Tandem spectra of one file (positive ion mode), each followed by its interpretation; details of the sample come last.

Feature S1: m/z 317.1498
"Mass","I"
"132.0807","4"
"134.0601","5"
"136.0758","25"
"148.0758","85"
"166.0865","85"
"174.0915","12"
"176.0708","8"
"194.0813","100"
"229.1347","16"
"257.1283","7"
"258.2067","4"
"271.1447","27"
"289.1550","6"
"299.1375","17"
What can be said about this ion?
Ion formula C17H21N2O4+; adduct and structure open. It comes off at 5.9 min.
Annotated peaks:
132.0807 C9H10N+
134.0601 C8H8NO+
136.0758 C8H10NO+
148.0758 C9H10NO+
166.0865 C9H12NO2+
174.0915 C11H12NO+
176.0708 C10H10NO2+
194.0813 C10H12NO3+
229.1347 C14H17N2O+ (loss of C3H4O3)
257.1283 C15H17N2O2+ (loss of C2H4O2)
271.1447 C16H19N2O2+ (loss of CH2O2)
289.1550 C16H21N2O3+ (loss of CO)

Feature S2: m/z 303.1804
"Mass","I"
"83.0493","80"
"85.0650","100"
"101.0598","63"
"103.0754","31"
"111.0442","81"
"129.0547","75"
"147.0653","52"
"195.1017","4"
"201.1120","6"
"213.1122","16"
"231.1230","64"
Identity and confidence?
Likely formula C15H26O6 ([M+H]+, ion C15H27O6+). It comes off at 6.3 min.
Annotated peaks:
83.0493 C5H7O+
85.0650 C5H9O+
101.0598 C5H9O2+
103.0754 C5H11O2+
111.0442 C6H7O2+
201.1120 C10H17O4+
213.1122 C11H17O4+ (loss of C4H10O2)
231.1230 C11H19O5+ (loss of C4H8O)

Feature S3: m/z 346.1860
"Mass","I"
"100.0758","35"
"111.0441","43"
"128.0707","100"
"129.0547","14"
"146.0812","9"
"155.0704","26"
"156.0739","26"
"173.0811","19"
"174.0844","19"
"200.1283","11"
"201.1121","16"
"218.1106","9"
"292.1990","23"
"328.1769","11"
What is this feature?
Likely formula C16H27NO7 ([M+H]+, ion C16H28NO7+). It comes off at 5.8 min.
Annotated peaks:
100.0758 C5H10NO+
111.0441 C6H7O2+
128.0707 C6H10NO2+
146.0812 C6H12NO3+
155.0704 C8H11O3+
173.0811 C8H13O4+
200.1283 C10H18NO3+
201.1121 C10H17O4+

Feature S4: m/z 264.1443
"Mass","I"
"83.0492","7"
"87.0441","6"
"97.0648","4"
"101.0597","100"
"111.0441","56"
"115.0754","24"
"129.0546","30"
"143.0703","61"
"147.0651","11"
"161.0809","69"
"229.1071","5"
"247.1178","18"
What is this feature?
Ion formula C11H22NO6+; adduct and structure open. It comes off at 5.9 min.
Annotated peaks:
83.0492 C5H7O+
87.0441 C4H7O2+
101.0597 C5H9O2+
111.0441 C6H7O2+
115.0754 C6H11O2+
143.0703 C7H11O3+
161.0809 C7H13O4+
229.1071 C11H17O5+ (loss of H2O + NH3)
247.1178 C11H19O6+ (loss of NH3)

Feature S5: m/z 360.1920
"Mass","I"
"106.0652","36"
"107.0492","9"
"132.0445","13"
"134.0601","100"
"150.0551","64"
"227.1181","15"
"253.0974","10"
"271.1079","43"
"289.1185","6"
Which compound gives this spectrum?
Tentative composition C19H26N3O4+. It comes off at 7.1 min.
Annotated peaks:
106.0652 C7H8N+
107.0492 C7H7O+
132.0445 C8H6NO+
134.0601 C8H8NO+
150.0551 C8H8NO2+
227.1181 C14H15N2O+
271.1079 C15H15N2O3+ (loss of C4H11NO)
289.1185 C15H17N2O4+ (loss of C4H9N)
Candidates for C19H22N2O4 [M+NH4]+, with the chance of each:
0.12 CC(C)(CO)OC(=O)Nc1ccc(Cc2ccc(NC=O)cc2)cc1 (in silico)
0.88 none of these

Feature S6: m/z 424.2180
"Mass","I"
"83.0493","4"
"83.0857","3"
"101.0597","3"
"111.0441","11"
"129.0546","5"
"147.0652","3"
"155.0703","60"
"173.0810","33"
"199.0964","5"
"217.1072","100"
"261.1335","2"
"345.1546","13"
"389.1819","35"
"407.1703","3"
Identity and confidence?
Likely formula C18H30O10 ([M+NH4]+, ion C18H34NO10+). Likely class: Carboxylic acids and derivatives. It comes off at 5.9 min.
Annotated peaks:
83.0493 C5H7O+
111.0441 C6H7O2+
155.0703 C8H11O3+
173.0810 C8H13O4+
199.0964 C10H15O4+
217.1072 C10H17O5+
345.1546 C16H25O8+ (loss of C2H9NO2)
389.1819 C18H29O9+ (loss of H2O + NH3)
Candidates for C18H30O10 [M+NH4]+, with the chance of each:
0.30 O=C(O)CCCCC(=O)OCCOCCOCCOC(=O)CCCCC(=O)O
0.05 O=C(CCCCC(=O)OCCOC(=O)CCCCC(=O)OCCO)OCCO
0.03 O=C(O)CCCCC(=O)OCCOCCOC(=O)CCCCC(=O)OCCO (in silico)
0.62 none of these

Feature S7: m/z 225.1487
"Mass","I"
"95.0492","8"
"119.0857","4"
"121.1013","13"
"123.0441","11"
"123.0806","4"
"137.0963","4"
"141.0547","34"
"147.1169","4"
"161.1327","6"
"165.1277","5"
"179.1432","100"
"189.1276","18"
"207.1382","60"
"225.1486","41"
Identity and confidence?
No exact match. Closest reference: 2-(6-hydroxy-6-methyloctyl)-2H-furan-5-one, CCC(C)(O)CCCCCC1C=CC(=O)O1 ([M+H-H2O]+ 209.1536), shifted by +15.9949 (+O). That gives C13H21O3+. The link is tentative. It comes off at 6.8 min.
Annotated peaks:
95.0492 C6H7O+
119.0857 C9H11+
121.1013 C9H13+
123.0441 C7H7O2+
123.0806 C8H11O+
137.0963 C9H13O+ (loss of C4H8O2)
141.0547 C7H9O3+ (loss of C6H12)
147.1169 C11H15+ (loss of C2H6O3)
165.1277 C11H17O+ (loss of C2H4O2)
179.1432 C12H19O+ (loss of CH2O2)
189.1276 C13H17O+ (loss of 2 H2O)
207.1382 C13H19O2+ (loss of H2O)
225.1486 precursor

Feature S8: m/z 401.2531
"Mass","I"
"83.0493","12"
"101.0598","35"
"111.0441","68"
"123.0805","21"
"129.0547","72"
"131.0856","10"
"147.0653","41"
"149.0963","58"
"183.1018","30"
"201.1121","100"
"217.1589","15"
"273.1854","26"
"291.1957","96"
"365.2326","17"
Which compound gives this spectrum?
Ion formula C21H37O7+; adduct and structure open. It comes off at 5.7 min.
Annotated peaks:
83.0493 C5H7O+
101.0598 C5H9O2+
111.0441 C6H7O2+
123.0805 C8H11O+
131.0856 C10H11+
149.0963 C10H13O+
183.1018 C10H15O3+
201.1121 C10H17O4+
217.1589 C15H21O+
273.1854 C18H25O2+
291.1957 C18H27O3+
365.2326 C21H33O5+ (loss of 2 H2O)

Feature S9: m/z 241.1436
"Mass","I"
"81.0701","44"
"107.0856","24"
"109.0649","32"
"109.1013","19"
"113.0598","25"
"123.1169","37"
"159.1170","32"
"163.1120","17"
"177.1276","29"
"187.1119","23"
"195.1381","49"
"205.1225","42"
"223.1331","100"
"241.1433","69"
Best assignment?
Level 3: related to the [M+H-H2O]+ ion of 2-(6-hydroxy-6-methyloctyl)-2H-furan-5-one, CCC(C)(O)CCCCCC1C=CC(=O)O1, with +O2 (+31.9898 Da). Ion formula C13H21O4+. Treat the relationship as a lead only. It comes off at 5.9 min.
Annotated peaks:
81.0701 C6H9+
107.0856 C8H11+
109.0649 C7H9O+
109.1013 C8H13+
113.0598 C6H9O2+
123.1169 C9H15+
195.1381 C12H19O2+ (loss of CH2O2)
205.1225 C13H17O2+ (loss of 2 H2O)
223.1331 C13H19O3+ (loss of H2O)
241.1433 precursor

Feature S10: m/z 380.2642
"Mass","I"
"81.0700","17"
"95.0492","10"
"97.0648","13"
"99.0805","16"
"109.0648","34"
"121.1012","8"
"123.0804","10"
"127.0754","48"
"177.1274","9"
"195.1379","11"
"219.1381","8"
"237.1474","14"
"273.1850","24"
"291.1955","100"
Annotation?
Likely formula C18H34O7 ([M+NH4]+, ion C18H38NO7+). It comes off at 5.5 min.
Annotated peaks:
81.0700 C6H9+
95.0492 C6H7O+
97.0648 C6H9O+
99.0805 C6H11O+
109.0648 C7H9O+
121.1012 C9H13+
123.0804 C8H11O+
127.0754 C7H11O2+
177.1274 C12H17O+
195.1379 C12H19O2+
291.1955 C18H27O3+ (loss of H11NO4)

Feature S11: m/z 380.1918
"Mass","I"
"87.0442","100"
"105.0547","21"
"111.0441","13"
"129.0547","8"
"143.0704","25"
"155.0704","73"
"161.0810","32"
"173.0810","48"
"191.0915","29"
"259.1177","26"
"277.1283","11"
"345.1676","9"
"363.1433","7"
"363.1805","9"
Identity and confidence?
Likely formula C16H26O9 ([M+NH4]+, ion C16H30NO9+). Likely class: Carboxylic acids and derivatives. It comes off at 6.3 min.
Annotated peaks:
87.0442 C4H7O2+
105.0547 C4H9O3+
111.0441 C6H7O2+
143.0704 C7H11O3+
155.0704 C8H11O3+
161.0810 C7H13O4+
173.0810 C8H13O4+
191.0915 C8H15O5+
259.1177 C12H19O6+
277.1283 C12H21O7+
Candidates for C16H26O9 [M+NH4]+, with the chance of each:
0.33 CC(O)CC(=O)OC(C)CC(=O)OC(C)CC(=O)OC(C)CC(=O)O
0.67 none of these

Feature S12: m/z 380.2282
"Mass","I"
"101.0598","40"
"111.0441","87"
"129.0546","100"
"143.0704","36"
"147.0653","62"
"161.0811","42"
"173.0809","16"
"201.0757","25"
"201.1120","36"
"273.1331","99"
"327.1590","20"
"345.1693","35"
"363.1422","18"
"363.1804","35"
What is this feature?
Likely formula C17H30O8 ([M+NH4]+, ion C17H34NO8+). It comes off at 6.6 min.
Annotated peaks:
101.0598 C5H9O2+
111.0441 C6H7O2+
143.0704 C7H11O3+
161.0811 C7H13O4+
173.0809 C8H13O4+
201.0757 C9H13O5+
201.1120 C10H17O4+

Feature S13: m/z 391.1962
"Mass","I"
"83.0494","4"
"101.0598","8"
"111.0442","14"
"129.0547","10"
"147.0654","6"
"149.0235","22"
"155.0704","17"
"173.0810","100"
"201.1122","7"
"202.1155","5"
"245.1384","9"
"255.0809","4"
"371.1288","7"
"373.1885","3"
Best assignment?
Ion formula C18H31O9+; adduct and structure open. It comes off at 6.6 min.
Annotated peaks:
101.0598 C5H9O2+
111.0442 C6H7O2+
149.0235 C8H5O3+
155.0704 C8H11O3+
173.0810 C8H13O4+
201.1122 C10H17O4+
245.1384 C12H21O5+

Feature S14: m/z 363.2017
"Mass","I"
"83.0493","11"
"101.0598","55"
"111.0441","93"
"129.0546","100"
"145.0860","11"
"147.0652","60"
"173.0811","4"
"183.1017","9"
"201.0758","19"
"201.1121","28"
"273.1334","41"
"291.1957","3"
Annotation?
Likely formula C17H30O8 ([M+H]+, ion C17H31O8+). It comes off at 6.5 min.
Annotated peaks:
83.0493 C5H7O+
101.0598 C5H9O2+
111.0441 C6H7O2+
145.0860 C7H13O3+
183.1017 C10H15O3+
201.0758 C9H13O5+
201.1121 C10H17O4+
273.1334 C13H21O6+ (loss of C4H10O2)

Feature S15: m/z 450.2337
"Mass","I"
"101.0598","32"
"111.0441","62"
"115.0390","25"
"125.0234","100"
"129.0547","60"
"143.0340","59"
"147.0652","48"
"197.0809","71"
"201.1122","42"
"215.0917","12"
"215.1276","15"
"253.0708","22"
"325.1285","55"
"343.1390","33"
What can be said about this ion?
Likely formula C20H32O10 ([M+NH4]+, ion C20H36NO10+). It comes off at 6.8 min.
Annotated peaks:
101.0598 C5H9O2+
111.0441 C6H7O2+
115.0390 C5H7O3+
125.0234 C6H5O3+
143.0340 C6H7O4+
197.0809 C10H13O4+
201.1122 C10H17O4+
215.0917 C10H15O5+
215.1276 C11H19O4+

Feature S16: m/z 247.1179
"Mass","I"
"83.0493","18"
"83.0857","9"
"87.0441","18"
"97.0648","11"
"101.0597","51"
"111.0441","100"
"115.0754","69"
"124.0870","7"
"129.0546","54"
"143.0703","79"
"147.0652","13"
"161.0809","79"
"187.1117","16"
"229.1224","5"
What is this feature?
Likely formula C11H18O6 ([M+H]+, ion C11H19O6+). It comes off at 5.8 min.
Annotated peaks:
83.0493 C5H7O+
83.0857 C6H11+
87.0441 C4H7O2+
97.0648 C6H9O+
101.0597 C5H9O2+
111.0441 C6H7O2+
115.0754 C6H11O2+
143.0703 C7H11O3+
161.0809 C7H13O4+ (loss of C4H6O2)

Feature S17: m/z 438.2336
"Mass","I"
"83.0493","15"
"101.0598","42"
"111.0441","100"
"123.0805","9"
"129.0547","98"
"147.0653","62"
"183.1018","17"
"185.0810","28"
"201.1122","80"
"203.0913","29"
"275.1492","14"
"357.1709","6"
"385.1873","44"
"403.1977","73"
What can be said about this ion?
Likely formula C19H32O10 ([M+NH4]+, ion C19H36NO10+). It comes off at 6.2 min.
Annotated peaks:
83.0493 C5H7O+
101.0598 C5H9O2+
111.0441 C6H7O2+
123.0805 C8H11O+
183.1018 C10H15O3+
185.0810 C9H13O4+
201.1122 C10H17O4+
203.0913 C9H15O5+
275.1492 C13H23O6+
403.1977 C19H31O9+ (loss of H2O + NH3)

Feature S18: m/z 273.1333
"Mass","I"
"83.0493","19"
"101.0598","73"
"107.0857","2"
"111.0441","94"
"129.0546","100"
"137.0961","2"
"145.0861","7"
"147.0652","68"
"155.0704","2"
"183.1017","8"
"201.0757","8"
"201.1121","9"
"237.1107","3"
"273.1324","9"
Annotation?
Ion formula C13H21O6+; adduct and structure open. Co-elutes with S14, which gives this ion as a fragment: possibly formed in the source. It comes off at 6.5 min.
Annotated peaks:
83.0493 C5H7O+
101.0598 C5H9O2+
111.0441 C6H7O2+
145.0861 C7H13O3+
183.1017 C10H15O3+ (loss of C3H6O3)
201.0757 C9H13O5+ (loss of C4H8O)
201.1121 C10H17O4+ (loss of C3H4O2)
273.1324 precursor

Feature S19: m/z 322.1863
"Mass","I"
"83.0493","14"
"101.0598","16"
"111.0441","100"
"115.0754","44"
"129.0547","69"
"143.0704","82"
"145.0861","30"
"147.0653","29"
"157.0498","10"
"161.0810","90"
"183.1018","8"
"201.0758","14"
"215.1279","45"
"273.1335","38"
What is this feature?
Likely formula C14H24O7 ([M+NH4]+, ion C14H28NO7+). It comes off at 7.0 min.
Annotated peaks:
83.0493 C5H7O+
101.0598 C5H9O2+
111.0441 C6H7O2+
115.0754 C6H11O2+
143.0704 C7H11O3+
145.0861 C7H13O3+
157.0498 C7H9O4+
161.0810 C7H13O4+
215.1279 C11H19O4+
273.1335 C13H21O6+ (loss of CH7NO)

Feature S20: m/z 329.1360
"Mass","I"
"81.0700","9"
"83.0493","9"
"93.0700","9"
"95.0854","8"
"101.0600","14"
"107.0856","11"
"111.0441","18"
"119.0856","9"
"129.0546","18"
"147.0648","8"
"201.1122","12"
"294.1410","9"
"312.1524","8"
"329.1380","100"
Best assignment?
Ion formula C17H22NaO5+; adduct and structure open. This ion alone may not settle the call. It comes off at 5.5 min.
Annotated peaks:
81.0700 C6H9+
83.0493 C5H7O+
93.0700 C7H9+
95.0854 C7H11+
101.0600 C5H9O2+
107.0856 C8H11+
111.0441 C6H7O2+
119.0856 C9H11+
201.1122 C10H17O4+
329.1380 precursor

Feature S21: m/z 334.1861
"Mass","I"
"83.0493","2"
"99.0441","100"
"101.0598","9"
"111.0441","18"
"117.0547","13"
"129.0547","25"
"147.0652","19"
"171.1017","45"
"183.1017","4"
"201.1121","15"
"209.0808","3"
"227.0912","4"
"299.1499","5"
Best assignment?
Likely formula C15H24O7 ([M+NH4]+, ion C15H28NO7+). It comes off at 6.6 min.
Annotated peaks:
99.0441 C5H7O2+
101.0598 C5H9O2+
111.0441 C6H7O2+
117.0547 C5H9O3+
171.1017 C9H15O3+
201.1121 C10H17O4+
299.1499 C15H23O6+ (loss of H2O + NH3)

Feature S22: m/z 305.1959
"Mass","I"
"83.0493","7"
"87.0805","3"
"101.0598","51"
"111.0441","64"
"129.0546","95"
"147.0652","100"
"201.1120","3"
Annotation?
Likely formula C15H28O6 ([M+H]+, ion C15H29O6+). It comes off at 6.2 min.
Annotated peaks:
83.0493 C5H7O+
101.0598 C5H9O2+
111.0441 C6H7O2+

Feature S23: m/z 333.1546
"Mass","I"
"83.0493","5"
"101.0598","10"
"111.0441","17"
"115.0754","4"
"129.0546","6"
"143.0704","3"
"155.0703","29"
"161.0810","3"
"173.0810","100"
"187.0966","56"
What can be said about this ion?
Ion formula C15H25O8+; adduct and structure open. It comes off at 6.9 min.
Annotated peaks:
83.0493 C5H7O+
101.0598 C5H9O2+
111.0441 C6H7O2+
155.0703 C8H11O3+
173.0810 C8H13O4+
187.0966 C9H15O4+

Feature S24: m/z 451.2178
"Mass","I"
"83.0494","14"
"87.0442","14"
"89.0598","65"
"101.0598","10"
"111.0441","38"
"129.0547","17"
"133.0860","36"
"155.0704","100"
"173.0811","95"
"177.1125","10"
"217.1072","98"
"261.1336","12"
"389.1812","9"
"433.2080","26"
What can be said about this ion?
Likely formula C20H34O11 ([M+H]+, ion C20H35O11+). Likely class: Carboxylic acids and derivatives. It comes off at 6.1 min.
Annotated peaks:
83.0494 C5H7O+
87.0442 C4H7O2+
89.0598 C4H9O2+
101.0598 C5H9O2+
111.0441 C6H7O2+
133.0860 C6H13O3+
155.0704 C8H11O3+
173.0811 C8H13O4+
177.1125 C8H17O4+
217.1072 C10H17O5+
261.1336 C12H21O6+
389.1812 C18H29O9+ (loss of C2H6O2)
433.2080 C20H33O10+ (loss of H2O)
Candidates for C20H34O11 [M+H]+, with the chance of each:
0.08 O=C(O)CCCCC(=O)OCCOCCOC(=O)CCCCC(=O)OCCOCCO (in silico)
0.06 O=C(CCCCC(=O)OCCOCCOC(=O)CCCCC(=O)OCCO)OCCO (in silico)
0.86 none of these

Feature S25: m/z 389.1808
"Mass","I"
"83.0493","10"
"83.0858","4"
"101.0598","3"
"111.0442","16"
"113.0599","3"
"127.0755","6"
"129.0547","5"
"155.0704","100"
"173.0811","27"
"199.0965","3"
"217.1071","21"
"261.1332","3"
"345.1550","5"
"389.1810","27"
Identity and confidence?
Ion formula C18H29O9+; adduct and structure open. It comes off at 5.8 min.
Annotated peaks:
83.0493 C5H7O+
111.0442 C6H7O2+
127.0755 C7H11O2+
155.0704 C8H11O3+
173.0811 C8H13O4+
217.1071 C10H17O5+
345.1550 C16H25O8+ (loss of C2H4O)
389.1810 precursor

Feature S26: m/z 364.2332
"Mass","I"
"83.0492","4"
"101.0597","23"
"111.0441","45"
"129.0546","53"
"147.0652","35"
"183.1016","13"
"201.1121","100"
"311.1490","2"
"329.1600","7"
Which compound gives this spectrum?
Likely formula C17H30O7 ([M+NH4]+, ion C17H34NO7+). It comes off at 7.1 min.
Annotated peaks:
83.0492 C5H7O+
101.0597 C5H9O2+
111.0441 C6H7O2+
183.1016 C10H15O3+
201.1121 C10H17O4+

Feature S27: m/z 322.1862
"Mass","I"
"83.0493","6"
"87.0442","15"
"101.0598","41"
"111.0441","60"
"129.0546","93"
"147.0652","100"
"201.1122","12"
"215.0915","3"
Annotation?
Ion formula C14H28NO7+; adduct and structure open. It comes off at 5.6 min.
Annotated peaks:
83.0493 C5H7O+
87.0442 C4H7O2+
101.0598 C5H9O2+
111.0441 C6H7O2+
201.1122 C10H17O4+

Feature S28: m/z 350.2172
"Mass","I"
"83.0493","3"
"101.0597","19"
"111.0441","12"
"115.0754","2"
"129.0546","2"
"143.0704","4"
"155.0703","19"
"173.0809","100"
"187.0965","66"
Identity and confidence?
Likely formula C16H28O7 ([M+NH4]+, ion C16H32NO7+). It comes off at 7.0 min.
Annotated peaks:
101.0597 C5H9O2+
111.0441 C6H7O2+
143.0704 C7H11O3+
155.0703 C8H11O3+
173.0809 C8H13O4+
187.0965 C9H15O4+

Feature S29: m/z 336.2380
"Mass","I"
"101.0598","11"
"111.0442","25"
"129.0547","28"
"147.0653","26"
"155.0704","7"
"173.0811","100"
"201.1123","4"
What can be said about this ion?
Likely formula C16H30O6 ([M+NH4]+, ion C16H34NO6+). It comes off at 5.5 min.
Annotated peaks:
101.0598 C5H9O2+
111.0442 C6H7O2+
155.0704 C8H11O3+
173.0811 C8H13O4+

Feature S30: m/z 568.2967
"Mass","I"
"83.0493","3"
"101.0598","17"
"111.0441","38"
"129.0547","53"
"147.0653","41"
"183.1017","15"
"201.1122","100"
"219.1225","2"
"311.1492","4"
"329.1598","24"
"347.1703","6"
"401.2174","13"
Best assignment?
Likely formula C25H42O13 ([M+NH4]+, ion C25H46NO13+). It comes off at 6.9 min.
Annotated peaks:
101.0598 C5H9O2+
111.0441 C6H7O2+
183.1017 C10H15O3+
201.1122 C10H17O4+
329.1598 C16H25O7+
347.1703 C16H27O8+
401.2174 C20H33O8+

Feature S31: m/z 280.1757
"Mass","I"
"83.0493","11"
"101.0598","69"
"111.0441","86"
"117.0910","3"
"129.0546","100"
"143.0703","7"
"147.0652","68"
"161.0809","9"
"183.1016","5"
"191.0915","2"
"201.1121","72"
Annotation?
Likely formula C12H22O6 ([M+NH4]+, ion C12H26NO6+). It comes off at 6.2 min.
Annotated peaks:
83.0493 C5H7O+
101.0598 C5H9O2+
111.0441 C6H7O2+
143.0703 C7H11O3+
161.0809 C7H13O4+
183.1016 C10H15O3+ (loss of C2H11NO3)
201.1121 C10H17O4+ (loss of C2H9NO2)

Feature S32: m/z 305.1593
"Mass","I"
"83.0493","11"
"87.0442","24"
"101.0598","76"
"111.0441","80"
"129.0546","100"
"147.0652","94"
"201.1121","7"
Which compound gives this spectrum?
Likely formula C14H24O7 ([M+H]+, ion C14H25O7+). It comes off at 5.6 min.
Annotated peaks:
83.0493 C5H7O+
87.0442 C4H7O2+
101.0598 C5H9O2+
111.0441 C6H7O2+
201.1121 C10H17O4+

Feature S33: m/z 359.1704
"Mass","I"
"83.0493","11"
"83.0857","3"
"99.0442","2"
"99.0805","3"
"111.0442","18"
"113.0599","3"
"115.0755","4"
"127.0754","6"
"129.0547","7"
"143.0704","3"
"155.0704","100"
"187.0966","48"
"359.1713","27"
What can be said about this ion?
Tentative composition C17H27O8+. It comes off at 7.0 min.
Annotated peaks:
83.0493 C5H7O+
111.0442 C6H7O2+
127.0754 C7H11O2+
155.0704 C8H11O3+
187.0966 C9H15O4+
359.1713 precursor

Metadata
Source given for the study: environmental samples
MS platform: Q Exactive
Study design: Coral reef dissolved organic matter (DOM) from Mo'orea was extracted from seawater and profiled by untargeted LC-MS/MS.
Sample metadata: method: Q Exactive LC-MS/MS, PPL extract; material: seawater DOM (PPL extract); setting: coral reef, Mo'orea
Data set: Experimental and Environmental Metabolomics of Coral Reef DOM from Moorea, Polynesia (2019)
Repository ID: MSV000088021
